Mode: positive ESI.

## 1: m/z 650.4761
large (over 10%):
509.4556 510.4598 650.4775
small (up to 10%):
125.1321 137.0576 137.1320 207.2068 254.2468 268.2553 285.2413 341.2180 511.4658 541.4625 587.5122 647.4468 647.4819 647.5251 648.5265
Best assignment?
Lipid: PE 29:0 (C34H68NO8P, [M+H]+). Sum composition; the individual chains are not resolved. Elutes at 12.2 min.
Annotated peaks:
125.1321 C9H17+
137.0576 C8H9O2+
285.2413 C17H33O3+
509.4556 C32H61O4+
650.4775 C34H69NO8P+ (precursor)

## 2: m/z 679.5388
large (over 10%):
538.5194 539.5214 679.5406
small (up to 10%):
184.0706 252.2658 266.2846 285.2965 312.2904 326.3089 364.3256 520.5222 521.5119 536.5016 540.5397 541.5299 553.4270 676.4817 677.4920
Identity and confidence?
Composition C36H76N2O7P+; not identified further. Likely class: Organic phosphoric acids and derivatives. Elutes at 11.4 min.
Annotated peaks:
536.5016 C34H66NO3+
679.5406 C36H76N2O7P+ (precursor)

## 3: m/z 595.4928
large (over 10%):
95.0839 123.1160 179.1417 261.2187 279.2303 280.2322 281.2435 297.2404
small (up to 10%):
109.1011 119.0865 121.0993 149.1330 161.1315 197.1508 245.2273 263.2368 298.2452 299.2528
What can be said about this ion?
Ion C36H67O6+, likely [M+H]+ of C36H66O6; structure open. Elutes at 10.7 min.
Annotated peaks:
95.0839 C7H11+
109.1011 C8H13+
121.0993 C9H13+
123.1160 C9H15+
161.1315 C12H17+
179.1417 C12H19O+
197.1508 C12H21O2+
261.2187 C18H29O+
263.2368 C18H31O+
279.2303 C18H31O2+
281.2435 C18H33O2+
297.2404 C18H33O3+
Candidates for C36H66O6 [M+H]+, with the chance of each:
CCCCCCC(O)CC1OC1CCCCCCCC(=O)OC(CC=CCCCCCCCC(=O)O)CCCCCC, p=7%
not listed, p=93%

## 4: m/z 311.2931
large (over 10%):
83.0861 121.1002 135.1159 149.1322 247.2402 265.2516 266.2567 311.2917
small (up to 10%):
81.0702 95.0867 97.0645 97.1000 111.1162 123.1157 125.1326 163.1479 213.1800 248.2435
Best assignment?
Lipid FA 18:1 ethyl ester (C20H38O2, [M+H]+), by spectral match. Class: fatty acid ester. Elutes at 10.4 min.
Annotated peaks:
81.0702 C6H9+
83.0861 C6H11+
97.0645 C6H9O+
97.1000 C7H13+
111.1162 C8H15+
121.1002 C9H13+
123.1157 C9H15+
125.1326 C9H17+
135.1159 C10H15+
149.1322 C11H17+
163.1479 C12H19+
247.2402 C18H31+
265.2516 C18H33O+
311.2917 C20H39O2+ (precursor)

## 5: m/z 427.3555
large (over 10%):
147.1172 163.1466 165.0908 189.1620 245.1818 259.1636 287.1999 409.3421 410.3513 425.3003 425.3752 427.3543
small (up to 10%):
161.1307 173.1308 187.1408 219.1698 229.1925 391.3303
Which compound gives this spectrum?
Composition C29H47O2+; not identified further. Elutes at 10.3 min.
Annotated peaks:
161.1307 C12H17+
163.1466 C12H19+
165.0908 C10H13O2+
173.1308 C13H17+
189.1620 C14H21+
229.1925 C17H25+
287.1999 C19H27O2+
391.3303 C29H43+
409.3421 C29H45O+
410.3513 C29H46O+•
427.3543 C29H47O2+ (precursor)

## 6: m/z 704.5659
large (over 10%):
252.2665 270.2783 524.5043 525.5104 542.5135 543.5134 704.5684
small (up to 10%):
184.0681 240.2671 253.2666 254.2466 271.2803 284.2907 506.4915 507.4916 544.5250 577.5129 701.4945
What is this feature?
Ion C39H78NO9+, likely [M+H]+ of C39H77NO9; structure open. Likely class: Sphingolipids. Elutes at 11.7 min.
Annotated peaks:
252.2665 C17H34N+
270.2783 C17H36NO+
506.4915 C33H64NO2+
542.5135 C33H68NO4+
543.5134 C37H67O2+
704.5684 C39H78NO9+ (precursor)

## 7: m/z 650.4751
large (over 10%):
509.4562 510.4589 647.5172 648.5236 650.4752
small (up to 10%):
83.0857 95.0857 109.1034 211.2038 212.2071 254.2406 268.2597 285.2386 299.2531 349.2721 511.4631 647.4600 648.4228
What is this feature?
Fragments are those of a phosphatidylethanolamine. Mass fits PE 29:0, C34H68NO8P, as [M+H]+. Elutes at 12.2 min.
Annotated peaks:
211.2038 C14H27O+
509.4562 C32H61O4+
650.4752 C34H69NO8P+ (precursor)

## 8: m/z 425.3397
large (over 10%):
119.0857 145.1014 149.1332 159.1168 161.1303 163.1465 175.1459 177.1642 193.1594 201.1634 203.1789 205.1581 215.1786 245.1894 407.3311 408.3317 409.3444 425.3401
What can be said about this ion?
Composition C29H45O2+; not identified further. Elutes at 10.4 min.
Annotated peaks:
119.0857 C9H11+
145.1014 C11H13+
159.1168 C12H15+
161.1303 C12H17+
163.1465 C12H19+
175.1459 C13H19+
201.1634 C15H21+
203.1789 C15H23+
205.1581 C14H21O+
215.1786 C16H23+
245.1894 C17H25O+
407.3311 C29H43O+
425.3401 C29H45O2+ (precursor)

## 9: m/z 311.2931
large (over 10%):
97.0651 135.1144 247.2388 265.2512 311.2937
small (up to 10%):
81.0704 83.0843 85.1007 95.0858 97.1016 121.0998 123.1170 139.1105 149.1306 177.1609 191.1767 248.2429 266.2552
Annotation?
Ion C20H39O2+, likely [M+H]+ of C20H38O2; structure open. Likely class: Fatty Acyls. Elutes at 10.4 min.
Annotated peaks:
81.0704 C6H9+
83.0843 C6H11+
85.1007 C6H13+
95.0858 C7H11+
97.0651 C6H9O+
97.1016 C7H13+
121.0998 C9H13+
123.1170 C9H15+
139.1105 C9H15O+
149.1306 C11H17+
247.2388 C18H31+
265.2512 C18H33O+
311.2937 C20H39O2+ (precursor)

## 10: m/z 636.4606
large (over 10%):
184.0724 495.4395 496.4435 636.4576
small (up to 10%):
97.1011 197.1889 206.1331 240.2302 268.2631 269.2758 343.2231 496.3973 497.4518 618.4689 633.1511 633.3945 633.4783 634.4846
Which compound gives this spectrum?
Composition C33H67NO8P+; not identified further. Likely class: Glycerophospholipids. Elutes at 11.7 min.
Annotated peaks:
184.0724 C5H15NO4P+
240.2302 C15H30NO+
495.4395 C31H59O4+
497.4518 C31H61O4+
636.4576 C33H67NO8P+ (precursor)

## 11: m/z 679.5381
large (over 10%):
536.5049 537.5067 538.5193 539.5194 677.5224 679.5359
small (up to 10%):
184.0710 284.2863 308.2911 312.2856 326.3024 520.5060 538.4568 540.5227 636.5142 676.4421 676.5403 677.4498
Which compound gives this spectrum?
Composition C36H76N2O7P+; not identified further. Likely class: Organic phosphoric acids and derivatives. Elutes at 11.4 min.
Annotated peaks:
184.0710 C5H15NO4P+
308.2911 C20H38NO+
312.2856 C19H38NO2+
326.3024 C20H40NO2+
520.5060 C34H66NO2+
538.4568 C29H65NO5P+
679.5359 C36H76N2O7P+ (precursor)

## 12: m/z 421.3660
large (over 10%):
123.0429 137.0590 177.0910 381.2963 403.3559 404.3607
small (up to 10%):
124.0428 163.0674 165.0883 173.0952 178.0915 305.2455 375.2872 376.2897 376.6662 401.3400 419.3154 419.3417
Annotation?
Ion C27H49O3+, likely [M+H]+ of C27H48O3; structure open. Elutes at 10.5 min.
Annotated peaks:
123.0429 C7H7O2+
137.0590 C8H9O2+
173.0952 C12H13O+
177.0910 C11H13O2+
403.3559 C27H47O2+

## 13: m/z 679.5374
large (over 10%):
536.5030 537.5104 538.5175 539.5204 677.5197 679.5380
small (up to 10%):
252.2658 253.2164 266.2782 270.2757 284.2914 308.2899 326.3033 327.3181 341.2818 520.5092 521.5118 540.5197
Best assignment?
[M+H]+ of PE-Cer 34:0;O3, C36H75N2O7P. Elutes at 11.5 min.
Annotated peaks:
284.2914 C18H38NO+
326.3033 C20H40NO2+
536.5030 C34H66NO3+
538.5175 C34H68NO3+
679.5380 C36H76N2O7P+ (precursor)

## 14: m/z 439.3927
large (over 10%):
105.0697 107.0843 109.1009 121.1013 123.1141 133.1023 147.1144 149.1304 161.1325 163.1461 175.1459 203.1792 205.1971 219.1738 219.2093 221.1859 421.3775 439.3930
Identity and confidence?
Composition C31H51O+; not identified further. Elutes at 12.2 min.
Annotated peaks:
105.0697 C8H9+
107.0843 C8H11+
109.1009 C8H13+
121.1013 C9H13+
149.1304 C11H17+
161.1325 C12H17+
163.1461 C12H19+
175.1459 C13H19+
203.1792 C15H23+
219.1738 C15H23O+
219.2093 C16H27+
421.3775 C31H49+
439.3930 C31H51O+ (precursor)
Candidates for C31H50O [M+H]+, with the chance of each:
CC1CCC2(C)C(CCC3(C)C2CC=C2C4CC(C)(C)CC(=O)C4(C)CCC23C)C1(C)C, p=7%
CC(=O)C12CCC(C)(C)CC1C1=CCC3C4(C)CCC(C)C(C)C4CCC3(C)C1(C)CC2, p=6%
CC1CCC2(C)CCC3(C)C(=CCC4C5(C)CCC(C=O)C(C)(C)C5CCC43C)C2C1C, p=5%
C=CC12CCC(C(C)C)C1C1CCC3C4(C)CCC(=O)C(C)(C)C4CCC3(C)C1(C)CC2, p=4%
CC1CCC2(C)CCC3(C)C(=CCC4C3(C)CCC3(C)C(C)(C)C(=O)CCC43C)C2C1C, p=3%
not listed, p=75%

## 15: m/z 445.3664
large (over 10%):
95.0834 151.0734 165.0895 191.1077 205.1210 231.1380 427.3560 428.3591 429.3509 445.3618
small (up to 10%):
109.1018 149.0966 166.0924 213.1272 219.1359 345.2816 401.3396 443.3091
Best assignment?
Composition C29H49O3+; not identified further. Likely class: Prenol lipids. Elutes at 10.3 min.
Annotated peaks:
151.0734 C9H11O2+
165.0895 C10H13O2+
205.1210 C13H17O2+
213.1272 C15H17O+
219.1359 C14H19O2+
231.1380 C15H19O2+
401.3396 C27H45O2+
427.3560 C29H47O2+
445.3618 C29H49O3+ (precursor)

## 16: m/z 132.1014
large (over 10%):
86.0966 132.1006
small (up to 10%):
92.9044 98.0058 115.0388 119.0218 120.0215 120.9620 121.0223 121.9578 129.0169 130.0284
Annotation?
Ion C6H14NO2+, likely [M+H]+ of C6H13NO2; structure open. Likely class: Carboxylic acids and derivatives. Elutes at 11.9 min.
Annotated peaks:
86.0966 C5H12N+
132.1006 C6H14NO2+ (precursor)
Candidates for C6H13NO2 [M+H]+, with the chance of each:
Isoleucine, CCC(C)C(N)C(=O)O, p=19%
Leucine, CC(C)CC(N)C(=O)O, p=4%
not listed, p=77%

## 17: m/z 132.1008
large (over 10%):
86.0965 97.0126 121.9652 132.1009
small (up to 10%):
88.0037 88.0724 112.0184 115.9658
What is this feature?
Ion C6H14NO2+, likely [M+H]+ of C6H13NO2; structure open. Likely class: Carboxylic acids and derivatives. Elutes at 11.2 min.
Annotated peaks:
86.0965 C5H12N+
132.1009 C6H14NO2+ (precursor)
Candidates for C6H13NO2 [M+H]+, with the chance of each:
Leucine, CC(C)CC(N)C(=O)O, p=13%
Isoleucine, CCC(C)C(N)C(=O)O, p=6%
Norleucine, CCCCC(N)C(=O)O, p=4%
not listed, p=77%

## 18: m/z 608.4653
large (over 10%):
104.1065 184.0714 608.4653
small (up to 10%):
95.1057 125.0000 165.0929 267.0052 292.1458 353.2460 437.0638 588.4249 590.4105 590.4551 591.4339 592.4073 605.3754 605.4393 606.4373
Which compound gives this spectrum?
LPC 24:0, C32H66NO7P, [M+H]+; lysophosphatidylcholine by its class-specific fragments. Elutes at 11.5 min.
Annotated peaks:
104.1065 C5H14NO+
125.0000 C2H6O4P+
184.0714 C5H15NO4P+
591.4339 C32H64O7P+
608.4653 C32H67NO7P+ (precursor)

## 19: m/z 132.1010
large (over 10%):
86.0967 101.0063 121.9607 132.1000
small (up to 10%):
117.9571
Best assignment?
Ion C6H14NO2+, likely [M+H]+ of C6H13NO2; structure open. Likely class: Carboxylic acids and derivatives. Elutes at 10.2 min.
Annotated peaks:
86.0967 C5H12N+
132.1000 C6H14NO2+ (precursor)
Candidates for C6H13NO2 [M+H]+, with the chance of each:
Isoleucine, CCC(C)C(N)C(=O)O, p=30%
Leucine, CC(C)CC(N)C(=O)O, p=4%
not listed, p=66%

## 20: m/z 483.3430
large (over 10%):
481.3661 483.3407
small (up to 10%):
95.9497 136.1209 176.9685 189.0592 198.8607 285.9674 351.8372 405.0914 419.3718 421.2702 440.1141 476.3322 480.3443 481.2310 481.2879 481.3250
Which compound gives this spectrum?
Unassigned. Elutes at 10.6 min.

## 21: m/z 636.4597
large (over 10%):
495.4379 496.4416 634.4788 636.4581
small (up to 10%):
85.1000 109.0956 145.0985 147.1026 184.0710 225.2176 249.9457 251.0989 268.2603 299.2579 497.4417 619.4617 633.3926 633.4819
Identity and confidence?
Composition C33H67NO8P+; not identified further. Likely class: Glycerophospholipids. Elutes at 11.7 min.
Annotated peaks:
184.0710 C5H15NO4P+
268.2603 C17H34NO+
495.4379 C31H59O4+
636.4581 C33H67NO8P+ (precursor)

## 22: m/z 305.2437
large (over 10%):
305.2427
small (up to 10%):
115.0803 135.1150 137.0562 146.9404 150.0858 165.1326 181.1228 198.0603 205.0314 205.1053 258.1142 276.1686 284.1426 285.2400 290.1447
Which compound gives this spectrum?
No annotation. Elutes at 10.5 min.

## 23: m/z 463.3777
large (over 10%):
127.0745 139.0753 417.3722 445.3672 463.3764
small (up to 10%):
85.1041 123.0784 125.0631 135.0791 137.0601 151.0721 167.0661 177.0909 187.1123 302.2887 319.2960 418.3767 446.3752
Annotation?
Tentative composition C29H51O4+. Elutes at 11.9 min.
Annotated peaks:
123.0784 C8H11O+
127.0745 C7H11O2+
135.0791 C9H11O+
139.0753 C8H11O2+
177.0909 C11H13O2+
319.2960 C22H39O+
417.3722 C28H49O2+
445.3672 C29H49O3+
446.3752 C29H50O3+•
463.3764 C29H51O4+ (precursor)

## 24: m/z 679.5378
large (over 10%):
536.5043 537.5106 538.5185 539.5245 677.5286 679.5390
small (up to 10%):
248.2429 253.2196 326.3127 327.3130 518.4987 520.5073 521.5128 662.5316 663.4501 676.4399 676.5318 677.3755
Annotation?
[M+H]+ of PE-Cer 34:0;O3, C36H75N2O7P. Elutes at 11.6 min.
Annotated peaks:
520.5073 C34H66NO2+
538.5185 C34H68NO3+
679.5390 C36H76N2O7P+ (precursor)

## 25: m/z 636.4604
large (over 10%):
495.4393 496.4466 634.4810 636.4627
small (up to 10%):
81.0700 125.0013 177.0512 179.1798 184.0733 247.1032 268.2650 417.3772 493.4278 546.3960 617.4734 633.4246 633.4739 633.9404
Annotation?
Composition C33H67NO8P+; not identified further. Likely class: Glycerophospholipids. Elutes at 11.7 min.
Annotated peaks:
81.0700 C6H9+
495.4393 C31H59O4+
636.4627 C33H67NO8P+ (precursor)

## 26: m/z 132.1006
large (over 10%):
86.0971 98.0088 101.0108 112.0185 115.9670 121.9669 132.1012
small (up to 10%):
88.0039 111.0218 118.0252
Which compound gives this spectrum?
Ion C6H14NO2+, likely [M+H]+ of C6H13NO2; structure open. Likely class: Carboxylic acids and derivatives. Elutes at 11.1 min.
Annotated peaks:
86.0971 C5H12N+
132.1012 C6H14NO2+ (precursor)
Candidates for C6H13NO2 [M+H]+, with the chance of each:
Leucine, CC(C)CC(N)C(=O)O, p=50%
Isoleucine, CCC(C)C(N)C(=O)O, p=7%
not listed, p=43%

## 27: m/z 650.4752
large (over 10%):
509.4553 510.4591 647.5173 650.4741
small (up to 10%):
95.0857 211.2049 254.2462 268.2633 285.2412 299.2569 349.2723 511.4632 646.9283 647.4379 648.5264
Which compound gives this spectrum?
Fragments are those of a phosphatidylethanolamine. Mass fits PE 29:0, C34H68NO8P, as [M+H]+. Sum composition; the individual chains are not resolved. Elutes at 12.3 min.
Annotated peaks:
509.4553 C32H61O4+
650.4741 C34H69NO8P+ (precursor)

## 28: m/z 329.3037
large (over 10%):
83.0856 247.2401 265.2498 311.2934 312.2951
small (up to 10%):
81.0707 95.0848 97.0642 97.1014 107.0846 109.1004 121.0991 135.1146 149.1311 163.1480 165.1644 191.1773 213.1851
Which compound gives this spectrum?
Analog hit: Methyl 12-hydroxyoctadecanoate | CCCCCCC(O)CCCCCCCCCCC(=O)OC | [M+H]+ | delta +14.0157 | +CH2. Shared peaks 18, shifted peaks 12. Likely C20H40O3, observed as [M+H]+. Reads as one more CH2 (methylated form or homolog). Treat the relationship as a lead only. Elutes at 10.4 min.
Annotated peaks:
83.0856 C6H11+
95.0848 C7H11+
97.0642 C6H9O+
97.1014 C7H13+
107.0846 C8H11+
109.1004 C8H13+
149.1311 C11H17+
163.1480 C12H19+
247.2401 C18H31+
265.2498 C18H33O+
311.2934 C20H39O2+

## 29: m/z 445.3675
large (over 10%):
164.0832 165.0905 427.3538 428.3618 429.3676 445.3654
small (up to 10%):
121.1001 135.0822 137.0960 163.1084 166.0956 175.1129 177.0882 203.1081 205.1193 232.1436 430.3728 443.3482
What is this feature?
Composition C29H49O3+; not identified further. Likely class: Prenol lipids. Elutes at 11.1 min.
Annotated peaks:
121.1001 C9H13+
137.0960 C9H13O+
164.0832 C10H12O2+•
165.0905 C10H13O2+
427.3538 C29H47O2+
428.3618 C29H48O2+•
445.3654 C29H49O3+ (precursor)

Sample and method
Sample origin: Mus musculus
Mass spectrometer: maXis
Study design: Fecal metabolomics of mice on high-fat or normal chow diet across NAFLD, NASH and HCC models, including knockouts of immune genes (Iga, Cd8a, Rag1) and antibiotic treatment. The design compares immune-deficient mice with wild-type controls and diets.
Treatment: normal chow diet
Material: feces
Strain: C57Bl/6
Method: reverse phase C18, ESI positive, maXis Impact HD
Genotype: wild type
Time: 6 months
Antibiotics: none
Extract: ethanol-water (9:1)
Title: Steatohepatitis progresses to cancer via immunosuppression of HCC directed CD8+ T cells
